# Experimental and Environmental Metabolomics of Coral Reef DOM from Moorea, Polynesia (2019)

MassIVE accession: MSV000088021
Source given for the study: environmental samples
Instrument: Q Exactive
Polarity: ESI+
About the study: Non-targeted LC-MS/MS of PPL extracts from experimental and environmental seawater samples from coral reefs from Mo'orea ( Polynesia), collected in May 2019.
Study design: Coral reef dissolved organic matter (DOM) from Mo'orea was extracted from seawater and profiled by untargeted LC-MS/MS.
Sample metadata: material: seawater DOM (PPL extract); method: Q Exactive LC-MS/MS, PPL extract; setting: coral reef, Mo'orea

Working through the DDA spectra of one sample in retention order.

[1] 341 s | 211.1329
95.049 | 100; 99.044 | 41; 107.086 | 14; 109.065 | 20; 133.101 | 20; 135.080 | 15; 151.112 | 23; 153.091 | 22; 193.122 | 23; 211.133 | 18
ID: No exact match. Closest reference: Dihydrojasmonic Acid, CCCCCC1C(=O)CCC1CC(=O)O ([M+H-H2O]+ 195.1380), shifted by +15.9949 (+O). That gives C12H19O3+. The link is tentative.
Annotated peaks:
211.133 C12H19O3+ precursor
193.122 C12H17O2+ (H2O lost)
153.091 C9H13O2+ (C3H6O lost)
151.112 C10H15O+ (C2H4O2 lost)
135.080 C9H11O+ (C3H8O2 lost)
133.101 C10H13+ (C2H6O3 lost)
109.065 C7H9O+
107.086 C8H11+
99.044 C5H7O2+
95.049 C6H7O+

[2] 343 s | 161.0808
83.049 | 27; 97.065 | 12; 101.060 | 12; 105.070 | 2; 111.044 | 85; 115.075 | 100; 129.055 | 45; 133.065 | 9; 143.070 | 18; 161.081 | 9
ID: Composition C7H13O4+; not identified further. Estimated probability 1.00.
Annotated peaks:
161.081 C7H13O4+ precursor
143.070 C7H11O3+ (H2O lost)
129.055 C6H9O3+ (CH4O lost)
115.075 C6H11O2+ (CH2O2 lost)
111.044 C6H7O2+ (CH6O2 lost)
101.060 C5H9O2+ (C2H4O2 lost)
97.065 C6H9O+ (CH2O2 + H2O lost)
83.049 C5H7O+ (C2H6O3 lost)

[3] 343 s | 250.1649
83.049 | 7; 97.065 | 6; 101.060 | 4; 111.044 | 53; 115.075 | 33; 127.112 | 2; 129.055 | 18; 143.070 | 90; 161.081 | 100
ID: C11H24NO5+; most likely C11H20O5 as [M+NH4]+. No structure assigned. Estimated probability 0.99.
Annotated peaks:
161.081 C7H13O4+ (C4H11NO lost)
129.055 C6H9O3+
115.075 C6H11O2+
111.044 C6H7O2+
97.065 C6H9O+
83.049 C5H7O+
Candidates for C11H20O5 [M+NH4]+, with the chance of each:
7-(4-hydroxybutoxy)-7-oxoheptanoic acid, O=C(O)CCCCCC(=O)OCCCCO 0.11
6-O-(4-hydroxybutyl) 1-O-methyl hexanedioate, COC(=O)CCCCC(=O)OCCCCO 0.08
not listed 0.81

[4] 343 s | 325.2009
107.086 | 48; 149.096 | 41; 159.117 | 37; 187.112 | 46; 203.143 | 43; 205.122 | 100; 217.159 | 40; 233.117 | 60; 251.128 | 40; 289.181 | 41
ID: Composition C18H29O5+; not identified further. Estimated probability 1.00.
Annotated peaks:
289.181 C18H25O3+ (2 H2O lost)
251.128 C14H19O4+ (C4H10O lost)
217.159 C15H21O+
205.122 C13H17O2+
203.143 C14H19O+
159.117 C12H15+
149.096 C10H13O+
107.086 C8H11+

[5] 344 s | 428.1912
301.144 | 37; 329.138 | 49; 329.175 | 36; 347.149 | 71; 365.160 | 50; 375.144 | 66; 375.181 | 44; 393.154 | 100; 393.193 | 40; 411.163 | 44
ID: C20H30NO9+; most likely C20H26O9 as [M+NH4]+. No structure assigned. Estimated probability 0.95.
Annotated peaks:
393.154 C20H25O8+ (H2O + NH3 lost)
375.144 C20H23O7+ (2 H2O + NH3 lost)
365.160 C19H25O7+ (CH5NO2 lost)
347.149 C19H23O6+ (CH7NO3 lost)
329.138 C19H21O5+ (CH9NO4 lost)
301.144 C18H21O4+

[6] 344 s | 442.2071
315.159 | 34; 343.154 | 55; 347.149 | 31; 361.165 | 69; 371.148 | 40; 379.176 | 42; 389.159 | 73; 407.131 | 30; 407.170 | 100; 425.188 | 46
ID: C21H32NO9+; most likely C21H28O9 as [M+NH4]+. No structure assigned. Estimated probability 0.97.
Annotated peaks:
407.170 C21H27O8+ (H2O + NH3 lost)
389.159 C21H25O7+ (2 H2O + NH3 lost)
379.176 C20H27O7+ (CH5NO2 lost)
371.148 C21H23O6+ (H9NO3 lost)
361.165 C20H25O6+ (CH7NO3 lost)
347.149 C19H23O6+ (C2H9NO3 lost)
343.154 C20H23O5+ (CH9NO4 lost)
315.159 C19H23O4+

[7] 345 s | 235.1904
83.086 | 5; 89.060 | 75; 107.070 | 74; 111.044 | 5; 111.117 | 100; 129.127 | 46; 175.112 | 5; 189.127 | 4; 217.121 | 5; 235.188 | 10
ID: C12H27O4+; most likely C12H26O4 as [M+H]+. No structure assigned. Estimated probability 1.00.
Annotated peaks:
235.188 C12H27O4+ precursor
129.127 C8H17O+
111.117 C8H15+
107.070 C4H11O3+
89.060 C4H9O2+
83.086 C6H11+
Candidates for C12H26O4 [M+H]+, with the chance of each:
8-[2-(2-hydroxyethoxy)ethoxy]octan-1-ol, OCCCCCCCCOCCOCCO 0.10
not listed 0.90

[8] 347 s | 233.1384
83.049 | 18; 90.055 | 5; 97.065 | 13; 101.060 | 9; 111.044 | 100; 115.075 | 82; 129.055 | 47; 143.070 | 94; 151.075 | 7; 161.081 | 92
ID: C11H21O5+; most likely C11H20O5 as [M+H]+. No structure assigned. Class: Hydroxy acids and derivatives. Estimated probability 0.98.
Annotated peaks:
161.081 C7H13O4+ (C4H8O lost)
151.075 C9H11O2+ (C2H10O3 lost)
143.070 C7H11O3+ (C4H10O2 lost)
129.055 C6H9O3+
115.075 C6H11O2+
111.044 C6H7O2+
101.060 C5H9O2+
97.065 C6H9O+
83.049 C5H7O+
Candidates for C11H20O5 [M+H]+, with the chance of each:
6-O-(4-hydroxybutyl) 1-O-methyl hexanedioate, COC(=O)CCCCC(=O)OCCCCO 0.15
7-(4-hydroxybutoxy)-7-oxoheptanoic acid, O=C(O)CCCCCC(=O)OCCCCO 0.09
7-(3-hydroxybutoxy)-7-oxoheptanoic acid, CC(O)CCOC(=O)CCCCCC(=O)O 0.04
not listed 0.72

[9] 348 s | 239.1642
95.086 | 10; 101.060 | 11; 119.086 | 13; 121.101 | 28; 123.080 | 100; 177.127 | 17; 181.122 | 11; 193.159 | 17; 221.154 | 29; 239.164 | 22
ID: C14H23O3+; most likely C14H22O3 as [M+H]+. No structure assigned. Estimated probability 0.84.
Annotated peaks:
239.164 C14H23O3+ precursor
221.154 C14H21O2+ (H2O lost)
193.159 C13H21O+ (CH2O2 lost)
181.122 C11H17O2+ (C3H6O lost)
177.127 C12H17O+ (C2H6O2 lost)
123.080 C8H11O+
121.101 C9H13+
119.086 C9H11+
101.060 C5H9O2+
95.086 C7H11+

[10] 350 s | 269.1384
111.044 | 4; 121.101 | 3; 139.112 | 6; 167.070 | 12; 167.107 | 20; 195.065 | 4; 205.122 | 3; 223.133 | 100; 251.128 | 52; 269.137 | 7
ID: C14H21O5+; most likely C14H20O5 as [M+H]+. No structure assigned. Estimated probability 0.97.
Annotated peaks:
269.137 C14H21O5+ precursor
251.128 C14H19O4+ (H2O lost)
223.133 C13H19O3+ (CH2O2 lost)
195.065 C10H11O4+ (C4H10O lost)
167.107 C10H15O2+
167.070 C9H11O3+
139.112 C9H15O+
111.044 C6H7O2+

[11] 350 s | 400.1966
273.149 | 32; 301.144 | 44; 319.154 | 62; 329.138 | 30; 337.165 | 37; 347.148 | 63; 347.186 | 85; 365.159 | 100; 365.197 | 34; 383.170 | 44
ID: C19H30NO8+; most likely C19H26O8 as [M+NH4]+. No structure assigned. Estimated probability 0.95.
Annotated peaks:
383.170 C19H27O8+ (NH3 lost)
365.159 C19H25O7+ (H2O + NH3 lost)
347.148 C19H23O6+ (2 H2O + NH3 lost)
337.165 C18H25O6+ (CH5NO2 lost)
329.138 C19H21O5+ (H9NO3 lost)
319.154 C18H23O5+ (CH7NO3 lost)
301.144 C18H21O4+ (CH9NO4 lost)
273.149 C17H21O3+

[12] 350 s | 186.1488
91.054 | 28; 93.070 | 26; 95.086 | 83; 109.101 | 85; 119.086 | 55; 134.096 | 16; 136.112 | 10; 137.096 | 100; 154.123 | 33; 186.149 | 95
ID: Composition C10H20NO2+; not identified further. Estimated probability 1.00.
Annotated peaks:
186.149 C10H20NO2+ precursor
154.123 C9H16NO+ (CH4O lost)
137.096 C9H13O+ (CH7NO lost)
136.112 C9H14N+ (CH6O2 lost)
134.096 C9H12N+ (CH8O2 lost)
119.086 C9H11+ (CH9NO2 lost)
109.101 C8H13+ (C2H7NO2 lost)
95.086 C7H11+ (C3H9NO2 lost)
93.070 C7H9+ (C3H11NO2 lost)
91.054 C7H7+ (C3H13NO2 lost)

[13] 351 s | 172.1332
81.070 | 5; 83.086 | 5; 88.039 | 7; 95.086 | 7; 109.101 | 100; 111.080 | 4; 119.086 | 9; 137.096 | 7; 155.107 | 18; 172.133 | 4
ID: C9H18NO2+; most likely C9H14O2 as [M+NH4]+. No structure assigned. Estimated probability 0.83.
Annotated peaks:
172.133 C9H18NO2+ precursor
155.107 C9H15O2+ (NH3 lost)
137.096 C9H13O+ (H2O + NH3 lost)
119.086 C9H11+ (2 H2O + NH3 lost)
111.080 C7H11O+ (C2H7NO lost)
109.101 C8H13+ (CH5NO2 lost)
95.086 C7H11+ (C2H7NO2 lost)
83.086 C6H11+ (C3H7NO2 lost)
81.070 C6H9+ (C3H9NO2 lost)

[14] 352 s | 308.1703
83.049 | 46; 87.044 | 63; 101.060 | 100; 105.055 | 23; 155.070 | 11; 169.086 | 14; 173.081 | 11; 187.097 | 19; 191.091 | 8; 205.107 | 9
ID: C13H26NO7+; most likely C13H22O7 as [M+NH4]+. No structure assigned. Estimated probability 1.00.
Annotated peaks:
205.107 C9H17O5+
191.091 C8H15O5+
187.097 C9H15O4+
173.081 C8H13O4+
169.086 C9H13O3+
155.070 C8H11O3+
105.055 C4H9O3+
101.060 C5H9O2+
87.044 C4H7O2+
83.049 C5H7O+
Candidates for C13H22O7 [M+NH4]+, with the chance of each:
COC(=O)CC(C)OC(=O)CC(C)OC(=O)CC(C)O 0.13
3-[3-(4-hydroxybutanoyloxy)pentanoyloxy]butanoic acid, CCC(CC(=O)OC(C)CC(=O)O)OC(=O)CCCO 0.04
not listed 0.83

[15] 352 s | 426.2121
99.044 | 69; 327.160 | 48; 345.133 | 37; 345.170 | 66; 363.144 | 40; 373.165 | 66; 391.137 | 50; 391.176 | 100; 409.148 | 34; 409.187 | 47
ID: C21H32NO8+; most likely C21H28O8 as [M+NH4]+. No structure assigned. Estimated probability 0.97.
Annotated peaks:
409.187 C21H29O8+ (NH3 lost)
391.176 C21H27O7+ (H2O + NH3 lost)
373.165 C21H25O6+ (2 H2O + NH3 lost)
363.144 C19H23O7+ (C2H9NO lost)
345.170 C20H25O5+ (CH7NO3 lost)
345.133 C19H21O6+ (C2H11NO2 lost)
327.160 C20H23O4+ (CH9NO4 lost)
99.044 C5H7O2+

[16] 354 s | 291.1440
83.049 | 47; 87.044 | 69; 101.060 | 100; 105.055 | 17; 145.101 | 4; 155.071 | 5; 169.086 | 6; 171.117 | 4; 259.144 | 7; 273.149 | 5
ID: C13H23O7+; most likely C13H22O7 as [M+H]+. No structure assigned. Estimated probability 0.96.
Annotated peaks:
169.086 C9H13O3+
155.071 C8H11O3+
145.101 C11H13+
105.055 C4H9O3+
101.060 C5H9O2+
87.044 C4H7O2+
83.049 C5H7O+

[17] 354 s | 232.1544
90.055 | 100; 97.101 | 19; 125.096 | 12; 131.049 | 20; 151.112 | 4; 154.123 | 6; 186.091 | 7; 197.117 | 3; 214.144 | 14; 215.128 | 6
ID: Composition C11H22NO4+; not identified further. Class: Carboxylic acids and derivatives. Estimated probability 1.00.
Annotated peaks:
215.128 C11H19O4+ (NH3 lost)
214.144 C11H20NO3+ (H2O lost)
154.123 C9H16NO+ (C2H6O3 lost)
125.096 C8H13O+
97.101 C7H13+
90.055 C3H8NO2+

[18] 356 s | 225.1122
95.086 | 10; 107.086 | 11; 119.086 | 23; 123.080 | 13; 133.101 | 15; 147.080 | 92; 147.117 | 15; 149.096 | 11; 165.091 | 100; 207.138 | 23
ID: C12H17O4+; most likely C12H16O4 as [M+H]+. No structure assigned. Estimated probability 0.91.
Annotated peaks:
165.091 C10H13O2+ (C2H4O2 lost)
149.096 C10H13O+ (C2H4O3 lost)
147.117 C11H15+ (CH2O4 lost)
147.080 C10H11O+ (C2H6O3 lost)
133.101 C10H13+ (C2H4O4 lost)
123.080 C8H11O+
119.086 C9H11+
107.086 C8H11+
95.086 C7H11+

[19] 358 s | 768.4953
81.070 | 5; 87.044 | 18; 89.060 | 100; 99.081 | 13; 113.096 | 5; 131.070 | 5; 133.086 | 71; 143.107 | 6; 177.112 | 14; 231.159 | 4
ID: C34H74NO17+; most likely C34H70O17 as [M+NH4]+. No structure assigned. Class: Organooxygen compounds. Estimated probability 0.92.
Annotated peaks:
177.112 C8H17O4+
143.107 C8H15O2+
133.086 C6H13O3+
131.070 C6H11O3+
113.096 C7H13O+
99.081 C6H11O+
89.060 C4H9O2+
87.044 C4H7O2+
81.070 C6H9+
Candidates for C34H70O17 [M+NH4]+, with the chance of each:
CCC(CO)(COCCOCCOCCOCCOCCOCCOCCO)COCCOCCOCCOCCOCCOCCOCCO (in silico) 0.07
CCC(COCCOCCOCCOCCO)(COCCOCCOCCOCCOCCO)COCCOCCOCCOCCOCCO (in silico) 0.04
not listed 0.89

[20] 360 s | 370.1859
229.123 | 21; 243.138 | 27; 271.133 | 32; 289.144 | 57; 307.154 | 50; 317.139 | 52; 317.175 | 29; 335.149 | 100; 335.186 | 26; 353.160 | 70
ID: C18H28NO7+; most likely C18H24O7 as [M+NH4]+. No structure assigned. Estimated probability 0.99.
Annotated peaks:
353.160 C18H25O7+ (NH3 lost)
335.149 C18H23O6+ (H2O + NH3 lost)
317.139 C18H21O5+ (2 H2O + NH3 lost)
307.154 C17H23O5+ (CH5NO2 lost)
289.144 C17H21O4+ (CH7NO3 lost)
271.133 C17H19O3+ (CH9NO4 lost)
243.138 C16H19O2+
229.123 C15H17O2+

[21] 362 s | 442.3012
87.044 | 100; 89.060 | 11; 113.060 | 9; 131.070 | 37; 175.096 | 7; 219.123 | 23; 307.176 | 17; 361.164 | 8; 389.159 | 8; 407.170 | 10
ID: C20H44NO9+; most likely C20H40O9 as [M+NH4]+. No structure assigned. Estimated probability 0.95.
Annotated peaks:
219.123 C10H19O5+
175.096 C8H15O4+
131.070 C6H11O3+
113.060 C6H9O2+
89.060 C4H9O2+
87.044 C4H7O2+

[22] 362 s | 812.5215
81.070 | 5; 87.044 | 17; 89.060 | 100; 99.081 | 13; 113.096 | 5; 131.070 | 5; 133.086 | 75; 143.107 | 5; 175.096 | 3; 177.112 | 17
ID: C36H78NO18+; most likely C36H74O18 as [M+NH4]+. No structure assigned. Class: Organooxygen compounds. Estimated probability 0.91.
Annotated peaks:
177.112 C8H17O4+
143.107 C8H15O2+
133.086 C6H13O3+
131.070 C6H11O3+
113.096 C7H13O+
99.081 C6H11O+
89.060 C4H9O2+
87.044 C4H7O2+
81.070 C6H9+
Candidates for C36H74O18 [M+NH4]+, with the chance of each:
CCC(COCCOCCOCCOCCOCCO)(COCCOCCOCCOCCOCCO)COCCOCCOCCOCCOCCO 0.30
CCC(COCCOCCOCCOCCO)(COCCOCCOCCOCCO)COCCOCCOCCOCCOCCOCCOCCO (in silico) 0.05
CCC(CO)(COCCOCCOCCOCCOCCOCCOCCO)COCCOCCOCCOCCOCCOCCOCCOCCO (in silico) 0.04
not listed 0.61

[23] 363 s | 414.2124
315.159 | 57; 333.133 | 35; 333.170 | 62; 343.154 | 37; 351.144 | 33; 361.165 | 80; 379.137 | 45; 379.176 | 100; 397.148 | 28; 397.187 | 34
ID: C20H32NO8+; most likely C20H28O8 as [M+NH4]+. No structure assigned. Estimated probability 0.95.
Annotated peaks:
397.187 C20H29O8+ (NH3 lost)
379.176 C20H27O7+ (H2O + NH3 lost)
361.165 C20H25O6+ (2 H2O + NH3 lost)
351.144 C18H23O7+ (C2H9NO lost)
343.154 C20H23O5+ (H9NO3 lost)
333.170 C19H25O5+ (CH7NO3 lost)
333.133 C18H21O6+ (C2H11NO2 lost)
315.159 C19H23O4+ (CH9NO4 lost)

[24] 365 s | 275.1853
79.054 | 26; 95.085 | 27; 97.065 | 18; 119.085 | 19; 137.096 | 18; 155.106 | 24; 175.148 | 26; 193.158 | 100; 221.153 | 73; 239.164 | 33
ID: C14H27O5+; most likely C14H26O5 as [M+H]+. No structure assigned. Estimated probability 0.99.
Annotated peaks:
239.164 C14H23O3+ (2 H2O lost)
221.153 C14H21O2+ (3 H2O lost)
193.158 C13H21O+ (CH6O4 lost)
175.148 C13H19+
155.106 C9H15O2+
137.096 C9H13O+
119.085 C9H11+
97.065 C6H9O+
95.085 C7H11+
79.054 C6H7+

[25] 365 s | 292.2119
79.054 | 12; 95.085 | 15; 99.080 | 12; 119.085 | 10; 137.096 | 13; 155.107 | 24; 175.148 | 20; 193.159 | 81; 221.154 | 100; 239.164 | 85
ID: C14H30NO5+; most likely C14H26O5 as [M+NH4]+. No structure assigned. Estimated probability 0.99.
Annotated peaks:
239.164 C14H23O3+ (2 H2O + NH3 lost)
221.154 C14H21O2+ (H9NO3 lost)
193.159 C13H21O+ (CH9NO4 lost)
175.148 C13H19+
155.107 C9H15O2+
137.096 C9H13O+
119.085 C9H11+
99.080 C6H11O+
95.085 C7H11+
79.054 C6H7+

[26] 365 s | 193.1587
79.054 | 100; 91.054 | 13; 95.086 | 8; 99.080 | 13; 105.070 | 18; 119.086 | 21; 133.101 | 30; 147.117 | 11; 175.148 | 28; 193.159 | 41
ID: Composition C13H21O+; not identified further. Estimated probability 1.00.
Annotated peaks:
193.159 C13H21O+ precursor
175.148 C13H19+ (H2O lost)
147.117 C11H15+ (C2H6O lost)
133.101 C10H13+ (C3H8O lost)
119.086 C9H11+ (C4H10O lost)
105.070 C8H9+ (C5H12O lost)
99.080 C6H11O+ (C7H10 lost)
95.086 C7H11+ (C6H10O lost)
91.054 C7H7+
79.054 C6H7+

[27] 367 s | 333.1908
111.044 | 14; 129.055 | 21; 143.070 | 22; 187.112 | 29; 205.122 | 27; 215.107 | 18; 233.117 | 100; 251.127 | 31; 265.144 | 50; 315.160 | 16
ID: C16H29O7+; most likely C16H28O7 as [M+H]+. No structure assigned. Estimated probability 0.96.
Annotated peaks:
265.144 C15H21O4+ (CH8O3 lost)
251.127 C14H19O4+ (C2H10O3 lost)
233.117 C14H17O3+
215.107 C14H15O2+
205.122 C13H17O2+
187.112 C13H15O+
143.070 C7H11O3+
129.055 C6H9O3+
111.044 C6H7O2+

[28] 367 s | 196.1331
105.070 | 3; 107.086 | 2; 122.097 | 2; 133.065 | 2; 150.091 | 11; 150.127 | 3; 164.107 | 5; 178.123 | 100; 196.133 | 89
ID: Composition C11H18NO2+; not identified further. Estimated probability 1.00.
Annotated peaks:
196.133 C11H18NO2+ precursor
178.123 C11H16NO+ (H2O lost)
164.107 C10H14NO+ (CH4O lost)
150.091 C9H12NO+ (C2H6O lost)

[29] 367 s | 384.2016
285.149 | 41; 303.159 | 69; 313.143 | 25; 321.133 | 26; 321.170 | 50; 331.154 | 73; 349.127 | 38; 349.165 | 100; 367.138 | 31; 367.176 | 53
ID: C19H30NO7+; most likely C19H26O7 as [M+NH4]+. No structure assigned. Estimated probability 0.97.
Annotated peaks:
367.176 C19H27O7+ (NH3 lost)
349.165 C19H25O6+ (H2O + NH3 lost)
331.154 C19H23O5+ (2 H2O + NH3 lost)
321.170 C18H25O5+ (CH5NO2 lost)
321.133 C17H21O6+ (C2H9NO lost)
313.143 C19H21O4+ (H9NO3 lost)
303.159 C18H23O4+ (CH7NO3 lost)
285.149 C18H21O3+ (CH9NO4 lost)

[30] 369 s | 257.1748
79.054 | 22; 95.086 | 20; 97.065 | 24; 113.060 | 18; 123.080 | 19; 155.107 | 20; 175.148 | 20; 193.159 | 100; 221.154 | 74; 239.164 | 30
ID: Composition C14H25O4+; not identified further. Estimated probability 1.00.
Annotated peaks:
239.164 C14H23O3+ (H2O lost)
221.154 C14H21O2+ (2 H2O lost)
193.159 C13H21O+ (CH2O2 + H2O lost)
175.148 C13H19+ (CH6O4 lost)
155.107 C9H15O2+
123.080 C8H11O+
113.060 C6H9O2+
97.065 C6H9O+
95.086 C7H11+
79.054 C6H7+

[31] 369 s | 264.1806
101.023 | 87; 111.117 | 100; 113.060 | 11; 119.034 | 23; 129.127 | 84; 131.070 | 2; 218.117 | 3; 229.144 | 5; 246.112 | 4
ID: C12H26NO5+; most likely C12H22O5 as [M+NH4]+. No structure assigned. Estimated probability 0.99.
Annotated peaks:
229.144 C12H21O4+ (H2O + NH3 lost)
129.127 C8H17O+
119.034 C4H7O4+
113.060 C6H9O2+
111.117 C8H15+
101.023 C4H5O3+
Candidates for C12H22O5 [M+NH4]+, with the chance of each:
O=C(O)CCC(=O)OCCCCCCCCO (in silico) 0.13
4-(4-hydroxyoctoxy)-4-oxobutanoic acid, CCCCC(O)CCCOC(=O)CCC(=O)O 0.05
not listed 0.82

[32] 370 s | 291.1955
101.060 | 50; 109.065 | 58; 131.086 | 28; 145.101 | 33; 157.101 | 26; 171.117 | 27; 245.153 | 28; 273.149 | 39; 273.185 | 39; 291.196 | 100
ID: Composition C18H27O3+; not identified further. Estimated probability 1.00.
Annotated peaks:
291.196 C18H27O3+ precursor
273.185 C18H25O2+ (H2O lost)
245.153 C16H21O2+ (C2H6O lost)
171.117 C13H15+
157.101 C12H13+
145.101 C11H13+
131.086 C10H11+
109.065 C7H9O+
101.060 C5H9O2+

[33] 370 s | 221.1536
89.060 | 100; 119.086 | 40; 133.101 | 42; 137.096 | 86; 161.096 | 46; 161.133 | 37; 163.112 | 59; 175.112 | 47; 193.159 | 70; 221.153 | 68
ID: Composition C14H21O2+; not identified further. Estimated probability 1.00. May be an in-source fragment of 30.
Annotated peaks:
221.153 C14H21O2+ precursor
193.159 C13H21O+ (CO lost)
175.112 C12H15O+ (C2H6O lost)
163.112 C11H15O+ (C3H6O lost)
161.133 C12H17+ (C2H4O2 lost)
161.096 C11H13O+ (C3H8O lost)
137.096 C9H13O+ (C5H8O lost)
133.101 C10H13+ (C4H8O2 lost)
119.086 C9H11+

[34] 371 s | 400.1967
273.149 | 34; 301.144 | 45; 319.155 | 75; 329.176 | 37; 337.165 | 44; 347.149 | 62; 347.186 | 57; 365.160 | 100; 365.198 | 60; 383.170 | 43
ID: C19H30NO8+; most likely C19H26O8 as [M+NH4]+. No structure assigned. Estimated probability 0.94.
Annotated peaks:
383.170 C19H27O8+ (NH3 lost)
365.160 C19H25O7+ (H2O + NH3 lost)
347.149 C19H23O6+ (2 H2O + NH3 lost)
337.165 C18H25O6+ (CH5NO2 lost)
319.155 C18H23O5+ (CH7NO3 lost)
301.144 C18H21O4+ (CH9NO4 lost)
273.149 C17H21O3+

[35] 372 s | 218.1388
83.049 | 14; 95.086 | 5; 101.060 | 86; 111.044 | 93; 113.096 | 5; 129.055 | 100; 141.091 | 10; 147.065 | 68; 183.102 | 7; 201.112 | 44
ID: Composition C10H20NO4+; not identified further. Estimated probability 1.00.
Annotated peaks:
201.112 C10H17O4+ (NH3 lost)
183.102 C10H15O3+ (H2O + NH3 lost)
147.065 C6H11O4+ (C4H9N lost)
141.091 C8H13O2+ (C2H7NO2 lost)
129.055 C6H9O3+ (C4H11NO lost)
113.096 C7H13O+
111.044 C6H7O2+
101.060 C5H9O2+
95.086 C7H11+
83.049 C5H7O+

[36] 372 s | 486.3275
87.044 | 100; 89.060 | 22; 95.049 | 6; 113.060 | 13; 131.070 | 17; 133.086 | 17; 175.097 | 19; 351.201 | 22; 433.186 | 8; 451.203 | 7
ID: C22H48NO10+; most likely C22H44O10 as [M+NH4]+. No structure assigned. Estimated probability 0.95.
Annotated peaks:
175.097 C8H15O4+
133.086 C6H13O3+
131.070 C6H11O3+
113.060 C6H9O2+
95.049 C6H7O+
89.060 C4H9O2+
87.044 C4H7O2+

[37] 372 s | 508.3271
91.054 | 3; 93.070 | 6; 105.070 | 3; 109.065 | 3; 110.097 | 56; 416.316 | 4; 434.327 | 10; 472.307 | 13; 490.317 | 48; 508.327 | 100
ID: Composition C28H46NO7+; not identified further. Estimated probability 1.00.
Annotated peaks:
508.327 C28H46NO7+ precursor
490.317 C28H44NO6+ (H2O lost)
472.307 C28H42NO5+ (2 H2O lost)
434.327 C26H44NO4+ (C2H2O3 lost)
416.316 C26H42NO3+ (C2H4O4 lost)
110.097 C7H12N+
109.065 C7H9O+
105.070 C8H9+
93.070 C7H9+
91.054 C7H7+

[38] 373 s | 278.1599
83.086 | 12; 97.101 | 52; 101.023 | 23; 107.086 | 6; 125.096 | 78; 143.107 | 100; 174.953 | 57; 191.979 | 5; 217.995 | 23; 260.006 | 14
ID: Composition C12H24NO6+; not identified further. This ion alone may not settle the call. Estimated probability 0.91.
Annotated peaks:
143.107 C8H15O2+
125.096 C8H13O+
107.086 C8H11+
101.023 C4H5O3+
97.101 C7H13+
83.086 C6H11+
